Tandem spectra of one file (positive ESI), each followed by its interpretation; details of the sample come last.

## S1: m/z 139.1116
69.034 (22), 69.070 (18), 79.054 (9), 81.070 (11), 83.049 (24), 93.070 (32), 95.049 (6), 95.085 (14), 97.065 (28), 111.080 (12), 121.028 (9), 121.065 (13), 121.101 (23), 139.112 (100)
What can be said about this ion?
Ion formula C9H15O+; adduct and structure open. (p = 0.99). Observed at 1.4 min.
Fragment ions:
  m/z 139.112 C9H15O+ precursor
  m/z 121.101 C9H13+
  m/z 111.080 C7H11O+
  m/z 97.065 C6H9O+
  m/z 95.085 C7H11+
  m/z 95.049 C6H7O+
  m/z 93.070 C7H9+
  m/z 83.049 C5H7O+
  m/z 81.070 C6H9+
  m/z 79.054 C6H7+
  m/z 69.070 C5H9+
  m/z 69.034 C4H5O+

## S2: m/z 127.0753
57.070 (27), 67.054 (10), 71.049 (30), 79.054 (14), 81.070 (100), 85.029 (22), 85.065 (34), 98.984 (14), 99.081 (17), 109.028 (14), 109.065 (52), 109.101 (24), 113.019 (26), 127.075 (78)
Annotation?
Likely formula C7H10O2 ([M+H]+, ion C7H11O2+). (p = 0.86). Observed at 1.4 min.
Ranked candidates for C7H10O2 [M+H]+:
  5-methylhex-4-ene-2,3-dione, CC(=O)C(=O)C=C(C)C 8%
  2-oxohept-3-enal, CCCC=CC(=O)C=O 6%
  CC1CC(C)C(=O)C1=O 6%
  2-methylhex-2-enedial, CC(C=O)=CCCC=O 5%
  something else 75%
Fragment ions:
  m/z 127.075 C7H11O2+ precursor
  m/z 109.065 C7H9O+
  m/z 99.081 C6H11O+
  m/z 85.065 C5H9O+
  m/z 85.029 C4H5O2+
  m/z 81.070 C6H9+
  m/z 79.054 C6H7+
  m/z 71.049 C4H7O+
  m/z 67.054 C5H7+
  m/z 57.070 C4H9+

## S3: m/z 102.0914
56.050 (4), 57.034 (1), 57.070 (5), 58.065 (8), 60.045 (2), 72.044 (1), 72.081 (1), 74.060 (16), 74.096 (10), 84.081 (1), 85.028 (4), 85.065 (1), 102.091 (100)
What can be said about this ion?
Ion formula C5H12NO+; adduct and structure open. Likely class: Carboxylic acids and derivatives. (p = 1.00). Observed at 1.5 min.
Fragment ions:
  m/z 102.091 C5H12NO+ precursor
  m/z 85.065 C5H9O+
  m/z 84.081 C5H10N+
  m/z 74.096 C4H12N+
  m/z 74.060 C3H8NO+
  m/z 72.081 C4H10N+
  m/z 60.045 C2H6NO+
  m/z 58.065 C3H8N+
  m/z 57.070 C4H9+
  m/z 57.034 C3H5O+
  m/z 56.050 C3H6N+

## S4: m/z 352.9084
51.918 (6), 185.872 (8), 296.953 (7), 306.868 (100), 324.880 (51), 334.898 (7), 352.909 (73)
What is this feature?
Unknown. Observed at 1.9 min.

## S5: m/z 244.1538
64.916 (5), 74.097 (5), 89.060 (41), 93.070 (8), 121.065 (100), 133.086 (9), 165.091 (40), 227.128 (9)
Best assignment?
Ion formula C12H22NO4+; adduct and structure open. Likely class: Phenol ethers. (p = 0.99). Observed at 2.0 min.
Fragment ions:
  m/z 227.128 C12H19O4+
  m/z 165.091 C10H13O2+
  m/z 133.086 C6H13O3+
  m/z 121.065 C8H9O+
  m/z 93.070 C7H9+
  m/z 89.060 C4H9O2+

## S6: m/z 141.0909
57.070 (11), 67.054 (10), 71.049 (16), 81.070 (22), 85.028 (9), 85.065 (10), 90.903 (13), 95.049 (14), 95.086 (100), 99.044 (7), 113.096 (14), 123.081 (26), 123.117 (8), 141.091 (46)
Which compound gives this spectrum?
Likely formula C8H12O2 ([M+H]+, ion C8H13O2+). (p = 0.71). Observed at 2.0 min.
Fragment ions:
  m/z 141.091 C8H13O2+ precursor
  m/z 123.081 C8H11O+
  m/z 113.096 C7H13O+
  m/z 99.044 C5H7O2+
  m/z 95.086 C7H11+
  m/z 95.049 C6H7O+
  m/z 85.065 C5H9O+
  m/z 85.028 C4H5O2+
  m/z 81.070 C6H9+
  m/z 71.049 C4H7O+
  m/z 67.054 C5H7+
  m/z 57.070 C4H9+

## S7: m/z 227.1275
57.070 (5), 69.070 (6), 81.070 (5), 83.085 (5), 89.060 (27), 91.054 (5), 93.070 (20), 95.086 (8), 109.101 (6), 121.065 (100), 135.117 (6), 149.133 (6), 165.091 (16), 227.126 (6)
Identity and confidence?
Best ion formula, uncertain: C12H19O4+. (p = 0.82). Observed at 2.0 min.
Fragment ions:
  m/z 227.126 C12H19O4+ precursor
  m/z 165.091 C10H13O2+
  m/z 149.133 C11H17+
  m/z 135.117 C10H15+
  m/z 121.065 C8H9O+
  m/z 109.101 C8H13+
  m/z 95.086 C7H11+
  m/z 93.070 C7H9+
  m/z 91.054 C7H7+
  m/z 89.060 C4H9O2+
  m/z 83.085 C6H11+
  m/z 81.070 C6H9+
  m/z 69.070 C5H9+
  m/z 57.070 C4H9+

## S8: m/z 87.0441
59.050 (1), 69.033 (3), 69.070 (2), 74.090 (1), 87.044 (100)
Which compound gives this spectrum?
Likely formula C4H6O2 ([M+H]+, ion C4H7O2+). (p = 0.95). Observed at 2.4 min.
Ranked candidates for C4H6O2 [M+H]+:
  CC(=O)C(C)=O 8%
  gamma-Butyrolactone, O=C1CCCO1 8%
  Cyclopropane carboxylic acid, O=C(O)C1CC1 8%
  beta-Butyrolactone, CC1CC(=O)O1 4%
  3,3-dimethyloxiran-2-one, CC1(C)OC1=O 3%
  something else 69%
Fragment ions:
  m/z 87.044 C4H7O2+ precursor
  m/z 69.033 C4H5O+
  m/z 59.050 C3H7O+

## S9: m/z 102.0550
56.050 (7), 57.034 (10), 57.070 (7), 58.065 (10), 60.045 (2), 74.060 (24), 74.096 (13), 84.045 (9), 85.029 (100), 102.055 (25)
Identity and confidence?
Likely formula C4H7NO2 ([M+H]+, ion C4H8NO2+). (p = 0.85). Observed at 2.4 min.
Ranked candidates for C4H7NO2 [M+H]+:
  Homoserine lactone, NC1CCOC1=O 13%
  4-aminooxolan-2-one, NC1COC(=O)C1 4%
  Acetoacetamide, CC(=O)CC(N)=O 3%
  5-aminooxolan-2-one, NC1CCC(=O)O1 3%
  something else 77%
Fragment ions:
  m/z 102.055 C4H8NO2+ precursor
  m/z 85.029 C4H5O2+
  m/z 84.045 C4H6NO+
  m/z 74.060 C3H8NO+
  m/z 58.065 C3H8N+
  m/z 57.034 C3H5O+
  m/z 56.050 C3H6N+

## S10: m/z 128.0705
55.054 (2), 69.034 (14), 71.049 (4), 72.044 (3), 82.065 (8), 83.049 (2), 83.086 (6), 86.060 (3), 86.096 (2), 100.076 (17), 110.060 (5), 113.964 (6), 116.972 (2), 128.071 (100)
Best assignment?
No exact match. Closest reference: 5-aminolevulinic acid, NCC(=O)CCC(=O)O ([M+H-H2O]+ 114.0550), shifted by +14.0157 (+CH2). 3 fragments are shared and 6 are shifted. Ion formula C6H10NO2+. Treat the relationship as a lead only. Observed at 2.4 min.
Fragment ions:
  m/z 128.071 C6H10NO2+ precursor
  m/z 110.060 C6H8NO+
  m/z 100.076 C5H10NO+
  m/z 86.060 C4H8NO+
  m/z 83.049 C5H7O+
  m/z 82.065 C5H8N+
  m/z 72.044 C3H6NO+
  m/z 69.034 C4H5O+

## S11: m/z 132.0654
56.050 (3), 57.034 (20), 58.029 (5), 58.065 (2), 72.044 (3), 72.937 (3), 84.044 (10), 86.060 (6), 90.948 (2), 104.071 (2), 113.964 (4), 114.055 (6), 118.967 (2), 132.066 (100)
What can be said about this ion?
Ion formula C5H10NO3+; adduct and structure open. (p = 1.00). Observed at 2.8 min.
Fragment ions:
  m/z 132.066 C5H10NO3+ precursor
  m/z 114.055 C5H8NO2+
  m/z 104.071 C4H10NO2+
  m/z 86.060 C4H8NO+
  m/z 84.044 C4H6NO+
  m/z 72.044 C3H6NO+
  m/z 58.065 C3H8N+
  m/z 58.029 C2H4NO+
  m/z 57.034 C3H5O+
  m/z 56.050 C3H6N+

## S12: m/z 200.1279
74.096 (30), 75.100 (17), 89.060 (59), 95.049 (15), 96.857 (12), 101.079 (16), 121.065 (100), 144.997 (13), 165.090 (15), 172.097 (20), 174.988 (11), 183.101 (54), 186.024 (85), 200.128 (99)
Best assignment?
Ion formula C10H18NO3+; adduct and structure open. Likely class: Phenol ethers. (p = 0.99). Observed at 2.9 min.
Fragment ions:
  m/z 200.128 C10H18NO3+ precursor
  m/z 183.101 C10H15O3+
  m/z 172.097 C8H14NO3+
  m/z 165.090 C10H13O2+
  m/z 121.065 C8H9O+
  m/z 95.049 C6H7O+
  m/z 89.060 C4H9O2+

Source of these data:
MS platform: Q Exactive HF
Method: LC-HRMS Q Exactive HF, positive mode
Material: river surface water
Extract: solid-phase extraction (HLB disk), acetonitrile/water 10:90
Setting: river, Luxembourg monitoring
Study: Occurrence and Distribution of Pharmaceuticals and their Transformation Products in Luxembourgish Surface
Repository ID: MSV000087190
